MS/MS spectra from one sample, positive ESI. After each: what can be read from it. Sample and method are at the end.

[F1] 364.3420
productMz: 347.316 I: 24 ann: C20H43O4+
productMz: 285.279 I: 5 ann: C18H37O2+
productMz: 227.238 I: 4
productMz: 151.097 I: 84 ann: C6H15O4+
productMz: 133.086 I: 29
productMz: 117.091 I: 3
productMz: 107.070 I: 5 ann: C4H11O3+
productMz: 103.076 I: 4
productMz: 100.076 I: 37
productMz: 97.101 I: 5 ann: C7H13+
productMz: 89.060 I: 100
productMz: 85.101 I: 42 ann: C6H13+
productMz: 83.049 I: 17 ann: C5H7O+
productMz: 82.065 I: 81
What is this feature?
Composition C20H46NO4+; not identified further. (p = 1.00). Retention 11.5 min.

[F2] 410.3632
productMz: 173.118 I: 1
productMz: 172.133 I: 100 ann: C9H18NO2+
productMz: 154.123 I: 90 ann: C9H16NO+
productMz: 137.096 I: 4 ann: C9H13O+
productMz: 136.112 I: 2
productMz: 119.086 I: 3
productMz: 111.117 I: 2
productMz: 109.101 I: 14 ann: C8H13+
productMz: 95.086 I: 3
productMz: 93.070 I: 1
productMz: 91.054 I: 1
productMz: 89.060 I: 1
Which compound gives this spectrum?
Ion C25H48NO3+, likely [M+H]+ of C25H47NO3; structure open. (p = 0.95). Retention 11.5 min.
Possible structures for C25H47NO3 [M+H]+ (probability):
  CCCCCCCCCCCCCCCC(=O)NCC1(CC(=O)O)CCCCC1 (in silico) (15%)
  2-(hexadecanoylamino)-6-methyl-5-methylideneheptanoic acid, C=C(CCC(NC(=O)CCCCCCCCCCCCCCC)C(=O)O)C(C)C (5%)
  other (80%)

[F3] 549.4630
productMz: 436.378 I: 6 ann: C27H50NO3+
productMz: 418.368 I: 9 ann: C27H48NO2+
productMz: 268.191 I: 24 ann: C15H26NO3+
productMz: 250.180 I: 50 ann: C15H24NO2+
productMz: 172.133 I: 100 ann: C9H18NO2+
productMz: 154.123 I: 55 ann: C9H16NO+
productMz: 137.096 I: 18 ann: C9H13O+
productMz: 126.091 I: 2
productMz: 119.086 I: 3
productMz: 114.091 I: 5 ann: C6H12NO+
productMz: 111.117 I: 2
productMz: 109.101 I: 8 ann: C8H13+
productMz: 96.081 I: 6 ann: C6H10N+
productMz: 95.086 I: 2
Which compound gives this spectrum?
Ion formula probably C33H61N2O4+. This ion alone may not settle the call. (p = 0.74). Retention 11.5 min.

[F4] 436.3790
productMz: 436.380 I: 3 ann: C27H50NO3+ (precursor)
productMz: 418.368 I: 4
productMz: 173.117 I: 1
productMz: 172.133 I: 100 ann: C9H18NO2+
productMz: 154.123 I: 91 ann: C9H16NO+
productMz: 137.096 I: 5 ann: C9H13O+
productMz: 136.112 I: 2
productMz: 119.086 I: 3
productMz: 111.117 I: 2
productMz: 109.101 I: 15 ann: C8H13+
productMz: 95.086 I: 3 ann: C7H11+
productMz: 93.070 I: 2 ann: C7H9+
productMz: 91.054 I: 2
productMz: 81.070 I: 1 ann: C6H9+
Best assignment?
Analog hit: FA 18:1 amide of gamma-aminobutyric acid | [M+H]+ | delta +68.0626 | +C5H8. Likely C27H49NO3, observed as [M+H]+. The link is tentative. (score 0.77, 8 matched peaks). Retention 11.5 min.

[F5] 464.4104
productMz: 446.405 I: 10
productMz: 200.165 I: 98 ann: C11H22NO2+
productMz: 200.128 I: 29 ann: C10H18NO3+
productMz: 182.154 I: 100 ann: C11H20NO+
productMz: 165.091 I: 16 ann: C10H13O2+
productMz: 147.116 I: 24 ann: C11H15+
productMz: 140.107 I: 9 ann: C8H14NO+
productMz: 130.086 I: 9 ann: C6H12NO2+
productMz: 126.092 I: 8 ann: C7H12NO+
productMz: 112.076 I: 19 ann: C6H10NO+
productMz: 95.086 I: 17 ann: C7H11+
productMz: 85.065 I: 10 ann: C5H9O+
productMz: 84.081 I: 10 ann: C5H10N+
productMz: 81.070 I: 8 ann: C6H9+
What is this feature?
Composition C29H54NO3+; not identified further. (p = 0.91). Retention 11.5 min.

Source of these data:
Source given for the study: environmental samples
Acquired on: Q Exactive
Preparation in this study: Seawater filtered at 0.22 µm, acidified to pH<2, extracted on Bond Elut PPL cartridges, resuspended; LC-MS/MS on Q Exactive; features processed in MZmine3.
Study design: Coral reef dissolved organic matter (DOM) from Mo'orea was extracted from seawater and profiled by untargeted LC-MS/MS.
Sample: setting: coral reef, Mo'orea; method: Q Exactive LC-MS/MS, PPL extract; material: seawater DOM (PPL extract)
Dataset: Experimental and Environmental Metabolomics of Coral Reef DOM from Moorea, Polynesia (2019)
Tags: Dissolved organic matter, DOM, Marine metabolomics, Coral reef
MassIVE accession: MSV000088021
